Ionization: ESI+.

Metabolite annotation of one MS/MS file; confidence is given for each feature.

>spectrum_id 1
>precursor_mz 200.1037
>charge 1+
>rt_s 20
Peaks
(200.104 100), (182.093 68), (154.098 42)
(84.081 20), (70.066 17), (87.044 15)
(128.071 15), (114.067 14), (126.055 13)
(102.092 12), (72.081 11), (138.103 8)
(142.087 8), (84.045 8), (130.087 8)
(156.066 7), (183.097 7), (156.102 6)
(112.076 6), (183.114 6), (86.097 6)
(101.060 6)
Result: Composition C8H14N3O3+; not identified further.
Peak assignments: m/z 200.104 precursor | m/z 182.093 C8H12N3O2+ | m/z 156.066 C7H10NO3+ | m/z 154.098 C7H12N3O+ | m/z 142.087 C7H12NO2+ | m/z 138.103 C7H12N3+ | m/z 130.087 C6H12NO2+ | m/z 128.071 C6H10NO2+ | m/z 126.055 C6H8NO2+ | m/z 114.067 C4H8N3O+ | m/z 112.076 C6H10NO+ | m/z 102.092 C5H12NO+ | m/z 101.060 C5H9O2+ | m/z 87.044 C4H7O2+ | m/z 86.097 C5H12N+ | m/z 84.081 C5H10N+ | m/z 84.045 C4H6NO+ | m/z 72.081 C4H10N+ | m/z 70.066 C4H8N+

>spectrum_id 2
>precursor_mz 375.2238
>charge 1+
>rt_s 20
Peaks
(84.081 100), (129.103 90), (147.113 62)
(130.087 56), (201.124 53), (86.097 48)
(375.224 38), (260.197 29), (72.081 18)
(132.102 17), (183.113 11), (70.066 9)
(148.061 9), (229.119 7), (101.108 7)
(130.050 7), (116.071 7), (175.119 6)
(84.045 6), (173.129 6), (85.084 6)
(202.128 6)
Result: Likely formula C16H30N4O6 ([M+H]+, ion C16H31N4O6+). Likely class: Polypeptides.
Peak assignments: m/z 375.224 precursor | m/z 260.197 C12H26N3O3+ | m/z 229.119 C10H17N2O4+ | m/z 201.124 C9H17N2O3+ | m/z 183.113 C9H15N2O2+ | m/z 175.119 C6H15N4O2+ | m/z 173.129 C8H17N2O2+ | m/z 148.061 C5H10NO4+ | m/z 147.113 C6H15N2O2+ | m/z 132.102 C6H14NO2+ | m/z 130.087 C6H12NO2+ | m/z 130.050 C5H8NO3+ | m/z 129.103 C6H13N2O+ | m/z 116.071 C5H10NO2+ | m/z 101.108 C5H13N2+ | m/z 86.097 C5H12N+ | m/z 84.081 C5H10N+ | m/z 84.045 C4H6NO+ | m/z 72.081 C4H10N+ | m/z 70.066 C4H8N+
Structure candidates for C16H30N4O6 [M+H]+, most likely first: aspartylleucyllysine, CC(C)CC(NC(=O)C(N)CC(=O)O)C(=O)NC(CCCCN)C(=O)O: 0.27 | aspartylisoleucyllysine, CCC(C)C(NC(=O)C(N)CC(=O)O)C(=O)NC(CCCCN)C(=O)O: 0.06 | leucylaspartyllysine, CC(C)CC(N)C(=O)NC(CC(=O)O)C(=O)NC(CCCCN)C(=O)O: 0.04 | not listed: 0.63

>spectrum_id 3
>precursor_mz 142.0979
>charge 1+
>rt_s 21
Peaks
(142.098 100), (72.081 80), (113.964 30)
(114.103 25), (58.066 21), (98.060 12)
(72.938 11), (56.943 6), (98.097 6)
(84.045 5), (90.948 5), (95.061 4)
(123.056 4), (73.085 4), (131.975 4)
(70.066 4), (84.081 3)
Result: Composition C6H12N3O+; not identified further.
Peak assignments: m/z 142.098 precursor | m/z 114.103 C5H12N3+ | m/z 98.060 C5H8NO+ | m/z 95.061 C5H7N2+ | m/z 84.081 C5H10N+ | m/z 84.045 C4H6NO+ | m/z 72.081 C4H10N+ | m/z 70.066 C4H8N+ | m/z 58.066 C3H8N+
Structure candidates for C6H11N3O [M+H]+, most likely first: 2-imino-1,5,5-trimethylimidazolidin-4-one, CN1C(=N)NC(=O)C1(C)C: 0.31 | not listed: 0.69

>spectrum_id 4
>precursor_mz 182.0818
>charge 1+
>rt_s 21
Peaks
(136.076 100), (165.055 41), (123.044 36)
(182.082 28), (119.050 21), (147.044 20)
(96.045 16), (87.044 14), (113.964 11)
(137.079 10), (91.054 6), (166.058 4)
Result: C9H11NO3, seen as [M+H]+. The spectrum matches Tyrosine, NC(Cc1ccc(O)cc1)C(=O)O (MSI level 2).
Peak assignments: m/z 182.082 precursor | m/z 165.055 C9H9O3+ | m/z 147.044 C9H7O2+ | m/z 136.076 C8H10NO+ | m/z 123.044 C7H7O2+ | m/z 119.050 C8H7O+ | m/z 91.054 C7H7+

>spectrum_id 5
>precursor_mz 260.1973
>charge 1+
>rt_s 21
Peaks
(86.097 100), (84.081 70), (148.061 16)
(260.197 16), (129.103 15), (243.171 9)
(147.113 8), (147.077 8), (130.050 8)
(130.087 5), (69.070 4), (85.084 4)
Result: Composition C12H26N3O3+; not identified further. Co-elutes with 2, which gives this ion as a fragment: possibly formed in the source.
Peak assignments: m/z 260.197 precursor | m/z 243.171 C12H23N2O3+ | m/z 147.113 C6H15N2O2+ | m/z 147.077 C5H11N2O3+ | m/z 130.087 C6H12NO2+ | m/z 130.050 C5H8NO3+ | m/z 129.103 C6H13N2O+ | m/z 86.097 C5H12N+ | m/z 84.081 C5H10N+ | m/z 69.070 C5H9+

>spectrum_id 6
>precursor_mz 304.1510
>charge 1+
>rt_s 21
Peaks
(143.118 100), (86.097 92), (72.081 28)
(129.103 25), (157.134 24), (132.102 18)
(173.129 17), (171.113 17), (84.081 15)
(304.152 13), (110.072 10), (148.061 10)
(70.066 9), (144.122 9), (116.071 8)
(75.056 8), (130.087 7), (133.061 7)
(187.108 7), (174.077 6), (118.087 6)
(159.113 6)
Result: Likely formula C12H21N3O6 ([M+H]+, ion C12H22N3O6+).
Peak assignments: m/z 304.152 precursor | m/z 187.108 C8H15N2O3+ | m/z 174.077 C7H12NO4+ | m/z 173.129 C8H17N2O2+ | m/z 171.113 C8H15N2O2+ | m/z 159.113 C7H15N2O2+ | m/z 157.134 C8H17N2O+ | m/z 148.061 C5H10NO4+ | m/z 143.118 C7H15N2O+ | m/z 133.061 C4H9N2O3+ | m/z 132.102 C6H14NO2+ | m/z 130.087 C6H12NO2+ | m/z 129.103 C6H13N2O+ | m/z 118.087 C5H12NO2+ | m/z 116.071 C5H10NO2+ | m/z 110.072 C5H8N3+ | m/z 86.097 C5H12N+ | m/z 84.081 C5H10N+ | m/z 75.056 C2H7N2O+ | m/z 72.081 C4H10N+ | m/z 70.066 C4H8N+
Structure candidates for C12H21N3O6 [M+H]+, most likely first: Gly-Ile-Asp, CCC(C)C(NC(=O)CN)C(=O)NC(CC(=O)O)C(=O)O: 0.10 | Gly-Leu-Asp, CC(C)CC(NC(=O)CN)C(=O)NC(CC(=O)O)C(=O)O: 0.06 | not listed: 0.84

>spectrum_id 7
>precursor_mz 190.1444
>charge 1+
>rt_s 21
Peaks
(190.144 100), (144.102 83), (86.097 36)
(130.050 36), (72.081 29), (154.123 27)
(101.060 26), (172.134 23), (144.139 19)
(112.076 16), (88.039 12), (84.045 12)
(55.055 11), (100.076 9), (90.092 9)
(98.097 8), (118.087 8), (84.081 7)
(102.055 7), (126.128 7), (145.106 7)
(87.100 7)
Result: Likely formula C9H19NO3 ([M+H]+, ion C9H20NO3+).
Peak assignments: m/z 190.144 precursor | m/z 172.134 C9H18NO2+ | m/z 154.123 C9H16NO+ | m/z 144.139 C8H18NO+ | m/z 144.102 C7H14NO2+ | m/z 126.128 C8H16N+ | m/z 118.087 C5H12NO2+ | m/z 112.076 C6H10NO+ | m/z 102.055 C4H8NO2+ | m/z 101.060 C5H9O2+ | m/z 100.076 C5H10NO+ | m/z 98.097 C6H12N+ | m/z 90.092 C4H12NO+ | m/z 88.039 C3H6NO2+ | m/z 86.097 C5H12N+ | m/z 84.081 C5H10N+ | m/z 84.045 C4H6NO+ | m/z 72.081 C4H10N+ | m/z 55.055 C4H7+

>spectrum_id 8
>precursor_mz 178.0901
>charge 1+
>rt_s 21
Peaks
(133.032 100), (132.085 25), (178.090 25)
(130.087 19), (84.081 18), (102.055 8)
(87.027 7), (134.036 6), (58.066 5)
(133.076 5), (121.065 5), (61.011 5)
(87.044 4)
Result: Likely formula C7H15NO2S ([M+H]+, ion C7H16NO2S+).
Peak assignments: m/z 178.090 precursor | m/z 133.032 C5H9O2S+ | m/z 132.085 C6H14NS+ | m/z 130.087 C6H12NO2+ | m/z 102.055 C4H8NO2+ | m/z 87.044 C4H7O2+ | m/z 87.027 C4H7S+ | m/z 84.081 C5H10N+ | m/z 61.011 C2H5S+ | m/z 58.066 C3H8N+
Structure candidates for C7H15NO2S [M+H]+, most likely first: 2-(dimethylamino)-4-methylsulfanylbutanoic acid, CSCCC(C(=O)O)N(C)C: 0.35 | 2-(ethylamino)-4-methylsulfanylbutanoic acid, CCNC(CCSC)C(=O)O: 0.06 | not listed: 0.59

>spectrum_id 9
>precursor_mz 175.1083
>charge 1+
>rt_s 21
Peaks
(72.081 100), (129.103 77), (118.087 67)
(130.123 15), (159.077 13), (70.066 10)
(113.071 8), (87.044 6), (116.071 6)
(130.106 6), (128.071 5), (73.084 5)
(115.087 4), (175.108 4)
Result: [M+H]+, C7H14N2O3, CC(C)C(NC(=O)CN)C(=O)O, Gly-Val [level 2].
Peak assignments: m/z 175.108 precursor | m/z 159.077 C6H11N2O3+ | m/z 129.103 C6H13N2O+ | m/z 128.071 C6H10NO2+ | m/z 118.087 C5H12NO2+ (*NC(C(=O)O)C(C)C) | m/z 116.071 C5H10NO2+ (*NC(C(=O)O)C(C)C) | m/z 115.087 C5H11N2O+ | m/z 113.071 C5H9N2O+ | m/z 87.044 C4H7O2+ | m/z 72.081 C4H10N+ valine immonium | m/z 70.066 C4H8N+

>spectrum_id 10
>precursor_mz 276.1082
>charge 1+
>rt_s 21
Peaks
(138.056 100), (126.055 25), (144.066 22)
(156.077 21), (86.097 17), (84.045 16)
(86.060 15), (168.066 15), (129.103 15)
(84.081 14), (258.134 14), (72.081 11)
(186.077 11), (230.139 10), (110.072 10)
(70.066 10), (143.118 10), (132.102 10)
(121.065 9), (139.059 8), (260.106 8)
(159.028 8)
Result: Composition C11H18NO7+; not identified further.
Peak assignments: m/z 186.077 C8H12NO4+ | m/z 168.066 C8H10NO3+ | m/z 144.066 C6H10NO3+ | m/z 138.056 C7H8NO2+ | m/z 132.102 C6H14NO2+ | m/z 126.055 C6H8NO2+ | m/z 121.065 C8H9O+ | m/z 86.097 C5H12N+ | m/z 86.060 C4H8NO+ | m/z 84.081 C5H10N+ | m/z 84.045 C4H6NO+ | m/z 72.081 C4H10N+ | m/z 70.066 C4H8N+
Structure candidates, most likely first: N-Acetylmuramic Acid, CC(=O)NC1C(O)OC(CO)C(O)C1OC(C)C(=O)O as [M+H-H2O]+: 0.28 | CC(O)=NC1C2OCC(O2)C(O)C1OC(C)C(=O)O as [M+H]+: 0.20 | C=CC(=O)N(C(C)=O)C1C(O)OC(CO)C(O)C1O as [M+H]+: 0.12 | not listed: 0.40

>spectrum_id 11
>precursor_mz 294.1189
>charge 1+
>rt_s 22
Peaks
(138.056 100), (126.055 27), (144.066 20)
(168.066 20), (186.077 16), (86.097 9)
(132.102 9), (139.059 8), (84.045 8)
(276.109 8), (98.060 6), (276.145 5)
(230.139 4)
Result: Level 2: N-Acetylmuramic Acid | C11H19NO8 | [M+H]+ | O(C(C)C(=O)O)C1C(O)C(CO)OC(O)C1N=C(C)O.
Peak assignments: m/z 276.109 C11H18NO7+ | m/z 186.077 C8H12NO4+ | m/z 168.066 C8H10NO3+ | m/z 144.066 C6H10NO3+ | m/z 138.056 C7H8NO2+ | m/z 126.055 C6H8NO2+ | m/z 98.060 C5H8NO+ | m/z 84.045 C4H6NO+

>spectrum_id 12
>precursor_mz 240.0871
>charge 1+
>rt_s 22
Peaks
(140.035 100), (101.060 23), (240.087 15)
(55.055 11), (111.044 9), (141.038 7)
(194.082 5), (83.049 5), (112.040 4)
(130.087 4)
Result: Composition C11H14NO5+; not identified further.
Peak assignments: m/z 240.087 precursor | m/z 194.082 C10H12NO3+ | m/z 140.035 C6H6NO3+ | m/z 112.040 C5H6NO2+ | m/z 111.044 C6H7O2+ | m/z 101.060 C5H9O2+ | m/z 83.049 C5H7O+ | m/z 55.055 C4H7+

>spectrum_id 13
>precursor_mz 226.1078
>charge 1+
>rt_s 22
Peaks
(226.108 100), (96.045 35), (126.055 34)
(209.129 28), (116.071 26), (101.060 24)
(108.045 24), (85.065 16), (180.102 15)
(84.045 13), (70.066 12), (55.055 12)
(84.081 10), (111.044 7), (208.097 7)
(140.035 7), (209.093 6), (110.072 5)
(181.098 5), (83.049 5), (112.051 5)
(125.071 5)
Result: Composition C11H16NO4+; not identified further.
Peak assignments: m/z 226.108 precursor | m/z 208.097 C11H14NO3+ | m/z 180.102 C10H14NO2+ | m/z 140.035 C6H6NO3+ | m/z 126.055 C6H8NO2+ | m/z 116.071 C5H10NO2+ | m/z 111.044 C6H7O2+ | m/z 108.045 C6H6NO+ | m/z 101.060 C5H9O2+ | m/z 96.045 C5H6NO+ | m/z 85.065 C5H9O+ | m/z 84.081 C5H10N+ | m/z 84.045 C4H6NO+ | m/z 83.049 C5H7O+ | m/z 70.066 C4H8N+ | m/z 55.055 C4H7+

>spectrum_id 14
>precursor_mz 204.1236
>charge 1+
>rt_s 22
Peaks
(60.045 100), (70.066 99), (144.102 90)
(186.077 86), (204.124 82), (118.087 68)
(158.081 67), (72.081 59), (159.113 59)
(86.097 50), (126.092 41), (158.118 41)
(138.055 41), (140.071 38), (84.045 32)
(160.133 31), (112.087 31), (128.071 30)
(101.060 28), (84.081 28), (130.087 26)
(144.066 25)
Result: Composition C9H18NO4+; not identified further.
Peak assignments: m/z 204.124 precursor | m/z 160.133 C8H18NO2+ | m/z 158.118 C8H16NO2+ | m/z 158.081 C7H12NO3+ | m/z 144.102 C7H14NO2+ | m/z 144.066 C6H10NO3+ | m/z 140.071 C7H10NO2+ | m/z 138.055 C7H8NO2+ | m/z 130.087 C6H12NO2+ | m/z 128.071 C6H10NO2+ | m/z 126.092 C7H12NO+ | m/z 118.087 C5H12NO2+ | m/z 101.060 C5H9O2+ | m/z 86.097 C5H12N+ | m/z 84.081 C5H10N+ | m/z 84.045 C4H6NO+ | m/z 72.081 C4H10N+ | m/z 70.066 C4H8N+ | m/z 60.045 C2H6NO+

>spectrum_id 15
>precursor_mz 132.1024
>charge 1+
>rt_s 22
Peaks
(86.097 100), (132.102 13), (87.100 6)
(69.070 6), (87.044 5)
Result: Composition C6H14NO2+; not identified further. Possibly formed in the source.
Peak assignments: m/z 132.102 precursor | m/z 87.044 C4H7O2+ | m/z 86.097 C5H12N+ | m/z 69.070 C5H9+

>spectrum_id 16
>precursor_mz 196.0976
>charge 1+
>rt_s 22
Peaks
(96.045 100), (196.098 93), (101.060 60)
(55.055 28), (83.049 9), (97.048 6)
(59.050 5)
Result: Composition C10H14NO3+; not identified further.
Peak assignments: m/z 196.098 precursor | m/z 101.060 C5H9O2+ | m/z 96.045 C5H6NO+ | m/z 83.049 C5H7O+ | m/z 59.050 C3H7O+ | m/z 55.055 C4H7+
Structure candidates for C10H13NO3 [M+H]+, most likely first: 5-(4-oxo-1-pyridinyl)pentanoic acid, O=C(O)CCCCn1ccc(=O)cc1: 0.14 | O=C([O-])CCCC[n+]1cccc(O)c1 (in silico): 0.03 | not listed: 0.83

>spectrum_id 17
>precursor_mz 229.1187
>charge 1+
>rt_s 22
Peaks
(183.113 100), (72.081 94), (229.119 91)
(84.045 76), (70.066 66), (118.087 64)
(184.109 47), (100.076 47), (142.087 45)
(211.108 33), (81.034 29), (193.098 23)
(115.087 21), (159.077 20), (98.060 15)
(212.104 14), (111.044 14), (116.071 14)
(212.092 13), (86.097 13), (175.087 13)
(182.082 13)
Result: Composition C10H17N2O4+; not identified further.
Peak assignments: m/z 229.119 precursor | m/z 212.092 C10H14NO4+ | m/z 211.108 C10H15N2O3+ | m/z 193.098 C10H13N2O2+ | m/z 183.113 C9H15N2O2+ | m/z 182.082 C9H12NO3+ | m/z 175.087 C10H11N2O+ | m/z 159.077 C6H11N2O3+ | m/z 142.087 C7H12NO2+ | m/z 118.087 C5H12NO2+ | m/z 116.071 C5H10NO2+ | m/z 115.087 C5H11N2O+ | m/z 111.044 C6H7O2+ | m/z 100.076 C5H10NO+ | m/z 98.060 C5H8NO+ | m/z 86.097 C5H12N+ | m/z 84.045 C4H6NO+ | m/z 81.034 C5H5O+ | m/z 72.081 C4H10N+ | m/z 70.066 C4H8N+

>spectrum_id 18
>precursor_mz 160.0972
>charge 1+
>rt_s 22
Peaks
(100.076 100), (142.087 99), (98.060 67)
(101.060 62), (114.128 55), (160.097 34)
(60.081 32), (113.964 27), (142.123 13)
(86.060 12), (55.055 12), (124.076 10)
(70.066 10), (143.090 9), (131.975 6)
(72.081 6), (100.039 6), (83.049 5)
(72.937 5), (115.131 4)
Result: Likely formula C7H13NO3 ([M+H]+, ion C7H14NO3+).
Peak assignments: m/z 160.097 precursor | m/z 142.087 C7H12NO2+ | m/z 124.076 C7H10NO+ | m/z 101.060 C5H9O2+ | m/z 100.076 C5H10NO+ | m/z 100.039 C4H6NO2+ | m/z 98.060 C5H8NO+ | m/z 86.060 C4H8NO+ | m/z 83.049 C5H7O+ | m/z 72.081 C4H10N+ | m/z 70.066 C4H8N+ | m/z 60.081 C3H10N+ | m/z 55.055 C4H7+
Structure candidates for C7H13NO3 [M+H]+, most likely first: 1-(2,3-dihydroxypropyl)pyrrolidin-2-one, O=C1CCCN1CC(O)CO (in silico): 0.19 | not listed: 0.81

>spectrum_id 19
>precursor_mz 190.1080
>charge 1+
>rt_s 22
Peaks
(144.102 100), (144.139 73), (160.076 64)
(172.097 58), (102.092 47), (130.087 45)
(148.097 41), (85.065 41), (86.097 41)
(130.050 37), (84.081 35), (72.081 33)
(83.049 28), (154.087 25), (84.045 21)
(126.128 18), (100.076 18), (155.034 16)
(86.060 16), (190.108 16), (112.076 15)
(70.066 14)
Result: Composition C8H16NO4+; not identified further. Likely class: Carboxylic acids and derivatives.
Peak assignments: m/z 190.108 precursor | m/z 172.097 C8H14NO3+ | m/z 154.087 C8H12NO2+ | m/z 148.097 C6H14NO3+ | m/z 144.102 C7H14NO2+ | m/z 130.087 C6H12NO2+ | m/z 130.050 C5H8NO3+ | m/z 112.076 C6H10NO+ | m/z 102.092 C5H12NO+ | m/z 100.076 C5H10NO+ | m/z 86.097 C5H12N+ | m/z 86.060 C4H8NO+ | m/z 85.065 C5H9O+ | m/z 84.081 C5H10N+ | m/z 84.045 C4H6NO+ | m/z 83.049 C5H7O+ | m/z 72.081 C4H10N+ | m/z 70.066 C4H8N+

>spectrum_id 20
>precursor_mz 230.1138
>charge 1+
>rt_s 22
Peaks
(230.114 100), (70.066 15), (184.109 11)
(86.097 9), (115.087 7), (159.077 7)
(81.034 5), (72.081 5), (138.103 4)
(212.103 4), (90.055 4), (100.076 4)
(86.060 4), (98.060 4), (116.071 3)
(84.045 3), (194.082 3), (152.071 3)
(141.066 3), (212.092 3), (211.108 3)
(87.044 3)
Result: Composition C9H16N3O4+; not identified further.
Peak assignments: m/z 230.114 precursor | m/z 212.103 C9H14N3O3+ | m/z 184.109 C8H14N3O2+ | m/z 159.077 C6H11N2O3+ | m/z 152.071 C8H10NO2+ | m/z 141.066 C6H9N2O2+ | m/z 138.103 C7H12N3+ | m/z 116.071 C5H10NO2+ | m/z 115.087 C5H11N2O+ | m/z 100.076 C5H10NO+ | m/z 98.060 C5H8NO+ | m/z 90.055 C3H8NO2+ | m/z 87.044 C4H7O2+ | m/z 86.097 C5H12N+ | m/z 86.060 C4H8NO+ | m/z 84.045 C4H6NO+ | m/z 81.034 C5H5O+ | m/z 72.081 C4H10N+ | m/z 70.066 C4H8N+

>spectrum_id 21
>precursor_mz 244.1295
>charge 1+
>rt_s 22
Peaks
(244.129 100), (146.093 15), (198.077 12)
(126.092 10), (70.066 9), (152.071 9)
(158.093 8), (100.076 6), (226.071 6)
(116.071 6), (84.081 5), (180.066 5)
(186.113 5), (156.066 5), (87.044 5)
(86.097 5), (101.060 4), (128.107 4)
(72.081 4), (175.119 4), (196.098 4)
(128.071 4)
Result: Composition C10H18N3O4+; not identified further.
Peak assignments: m/z 244.129 precursor | m/z 198.077 C9H12NO4+ | m/z 186.113 C9H16NO3+ | m/z 180.066 C9H10NO3+ | m/z 158.093 C6H12N3O2+ | m/z 156.066 C7H10NO3+ | m/z 152.071 C8H10NO2+ | m/z 146.093 C5H12N3O2+ | m/z 128.107 C7H14NO+ | m/z 128.071 C6H10NO2+ | m/z 126.092 C7H12NO+ | m/z 116.071 C5H10NO2+ | m/z 101.060 C5H9O2+ | m/z 100.076 C5H10NO+ | m/z 87.044 C4H7O2+ | m/z 86.097 C5H12N+ | m/z 84.081 C5H10N+ | m/z 72.081 C4H10N+ | m/z 70.066 C4H8N+

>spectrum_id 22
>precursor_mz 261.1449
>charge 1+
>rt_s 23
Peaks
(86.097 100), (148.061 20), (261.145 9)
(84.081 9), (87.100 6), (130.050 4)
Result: Level 2: Leu-Glu | C11H20N2O5 | [M+H]+ | CC(C)CC(N)C(=O)NC(CCC(=O)O)C(=O)O Could also be Isoleucylglutamate (CCC(C)C(N)C(=O)NC(CCC(=O)O)C(=O)O).
Peak assignments: m/z 261.145 precursor | m/z 148.061 C5H10NO4+ | m/z 130.050 C5H8NO3+ | m/z 86.097 C5H12N+ | m/z 84.081 C5H10N+

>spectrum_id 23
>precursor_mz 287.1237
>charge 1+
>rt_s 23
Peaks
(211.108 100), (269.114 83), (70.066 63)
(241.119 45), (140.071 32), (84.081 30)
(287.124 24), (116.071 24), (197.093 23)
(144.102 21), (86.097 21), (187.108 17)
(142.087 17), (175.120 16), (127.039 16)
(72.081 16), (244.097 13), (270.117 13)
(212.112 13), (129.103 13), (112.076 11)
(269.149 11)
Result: Likely formula C12H18N2O6 ([M+H]+, ion C12H19N2O6+).
Peak assignments: m/z 287.124 precursor | m/z 269.114 C12H17N2O5+ | m/z 241.119 C11H17N2O4+ | m/z 211.108 C10H15N2O3+ | m/z 197.093 C9H13N2O3+ | m/z 187.108 C8H15N2O3+ | m/z 144.102 C7H14NO2+ | m/z 142.087 C7H12NO2+ | m/z 140.071 C7H10NO2+ | m/z 129.103 C6H13N2O+ | m/z 127.039 C6H7O3+ | m/z 116.071 C5H10NO2+ | m/z 112.076 C6H10NO+ | m/z 86.097 C5H12N+ | m/z 84.081 C5H10N+ | m/z 72.081 C4H10N+ | m/z 70.066 C4H8N+

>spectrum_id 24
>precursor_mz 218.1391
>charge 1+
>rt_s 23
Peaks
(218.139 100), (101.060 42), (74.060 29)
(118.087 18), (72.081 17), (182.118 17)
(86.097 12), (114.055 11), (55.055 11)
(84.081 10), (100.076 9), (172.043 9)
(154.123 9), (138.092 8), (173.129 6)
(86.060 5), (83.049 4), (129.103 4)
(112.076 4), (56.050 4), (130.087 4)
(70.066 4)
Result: Composition C10H20NO4+; not identified further.
Peak assignments: m/z 218.139 precursor | m/z 182.118 C10H16NO2+ | m/z 154.123 C9H16NO+ | m/z 138.092 C8H12NO+ | m/z 130.087 C6H12NO2+ | m/z 118.087 C5H12NO2+ | m/z 114.055 C5H8NO2+ | m/z 112.076 C6H10NO+ | m/z 101.060 C5H9O2+ | m/z 100.076 C5H10NO+ | m/z 86.097 C5H12N+ | m/z 86.060 C4H8NO+ | m/z 84.081 C5H10N+ | m/z 83.049 C5H7O+ | m/z 74.060 C3H8NO+ | m/z 72.081 C4H10N+ | m/z 70.066 C4H8N+ | m/z 56.050 C3H6N+ | m/z 55.055 C4H7+

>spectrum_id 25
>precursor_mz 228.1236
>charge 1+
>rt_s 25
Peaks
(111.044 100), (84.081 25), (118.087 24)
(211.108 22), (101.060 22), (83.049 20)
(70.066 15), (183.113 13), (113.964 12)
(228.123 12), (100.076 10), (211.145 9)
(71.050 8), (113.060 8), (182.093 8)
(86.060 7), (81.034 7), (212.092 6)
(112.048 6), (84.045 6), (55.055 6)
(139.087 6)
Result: Likely formula C11H17NO4 ([M+H]+, ion C11H18NO4+).
Peak assignments: m/z 228.123 precursor | m/z 212.092 C10H14NO4+ | m/z 118.087 C5H12NO2+ | m/z 113.060 C6H9O2+ | m/z 111.044 C6H7O2+ | m/z 101.060 C5H9O2+ | m/z 100.076 C5H10NO+ | m/z 86.060 C4H8NO+ | m/z 84.081 C5H10N+ | m/z 84.045 C4H6NO+ | m/z 83.049 C5H7O+ | m/z 81.034 C5H5O+ | m/z 71.050 C4H7O+ | m/z 70.066 C4H8N+ | m/z 55.055 C4H7+
